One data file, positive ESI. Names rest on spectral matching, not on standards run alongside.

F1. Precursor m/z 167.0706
167.071:100[C9H11O3+ (precursor)] 123.044:14[C7H7O2+ (loss of C2H4O)] 121.065:12[C8H9O+ (loss of CH2O2)] 143.927:11 95.049:9[C6H7O+ (loss of C3H4O2)] 79.054:9[C6H7+ (loss of C3H4O3)] 93.070:8[C7H9+ (loss of C2H2O3)] 149.060:7[C9H9O2+ (loss of H2O)] 125.060:6[C7H9O2+ (loss of C2H2O)] 107.049:6[C7H7O+ (loss of C2H4O2)]
Which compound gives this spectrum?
The ion is C9H11O3+. Estimated probability 1.00. tR 401 s.

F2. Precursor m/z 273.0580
273.057:100[C9H14NaO8+ (precursor)] 213.038:30[C7H10NaO6+ (loss of C2H4O2)] 255.048:10[C9H12NaO7+ (loss of H2O)] 153.016:8[C5H6NaO4+] 255.170:4 223.143:4 199.022:4[C6H8NaO6+ (loss of C3H6O2)] 203.070:3 175.075:2 125.095:2
Which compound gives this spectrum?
Ion C9H14NaO8+, likely [M+Na]+ of C9H14O8; structure open. Estimated probability 0.93. tR 403 s.
Possible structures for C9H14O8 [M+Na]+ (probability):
- 0.11 O=C1OC(C(O)CO)C(OCC(O)CO)=C1O
- 0.89 not listed

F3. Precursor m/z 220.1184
90.055:100[C3H8NO2+] 202.107:32[C9H16NO4+ (loss of H2O)] 220.118:27[C9H18NO5+ (precursor)] 184.097:22[C9H14NO3+ (loss of 2 H2O)] 116.034:18[C4H6NO3+ (piece *C(=O)NCCC(=O)O)] 124.076:17[C7H10NO+ (loss of C2H8O4)] 85.065:9[C5H9O+] 72.045:8[C3H6NO+] 142.087:8[C7H12NO2+ (loss of C2H6O3)] 103.075:7[C5H11O2+ (piece *C(O)C(C)(C)CO)]
What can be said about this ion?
Putatively pantothenic acid (C9H17NO5, [M+H]+): CC(C)(CO)C(O)C(=O)NCCC(=O)O. Belongs to Organic oxygen compounds / Organooxygen compounds. tR 405 s.

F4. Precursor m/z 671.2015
671.202:100[C24H40NaO20+ (precursor)] 307.100:33[C10H20NaO9+] 481.154:32[C17H30NaO14+] 175.058:5[C5H12NaO5+] 387.091:4[C14H20NaO11+] 523.163:4[C19H32NaO15+] 329.084:2[C12H18NaO9+] 203.054:2[C6H12NaO6+] 519.135:1
What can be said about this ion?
Ion C24H40NaO20+, likely [M+Na]+ of C24H40O20; structure open. Likely class: Organooxygen compounds. Estimated probability 0.97. tR 436 s.

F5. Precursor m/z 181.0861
137.060:100[C8H9O2+ (loss of C2H4O)] 119.049:27[C8H7O+ (loss of C2H6O2)] 151.076:20[C9H11O2+ (loss of CH2O)] 91.054:19[C7H7+ (loss of C3H6O3)] 135.068:15 121.065:10[C8H9O+ (loss of C2H4O2)] 163.039:9 131.049:8[C9H7O+ (loss of CH6O2)] 149.060:8[C9H9O2+ (loss of CH4O)] 93.070:7[C7H9+ (loss of C3H4O3)]
Annotation?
The ion is C10H13O3+. Likely class: Phenols. Estimated probability 1.00. tR 437 s.
Possible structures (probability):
- 0.05 COc1cc(CCC=O)ccc1O as [M+H]+
- 0.05 1-(4-hydroxy-3-methoxyphenyl)propane-1,3-diol, COc1cc(C(O)CCO)ccc1O as [M+H-H2O]+
- 0.90 not listed

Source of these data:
Source given for the study: Solanum lycopersicum
Mass spectrometer: Q Exactive
Sample: material: soil; extract: methanol-water (1:1); method: Scherzo column, positive ESI, Q Exactive
Project: Tomato Endophyte Positive Mode
Accession: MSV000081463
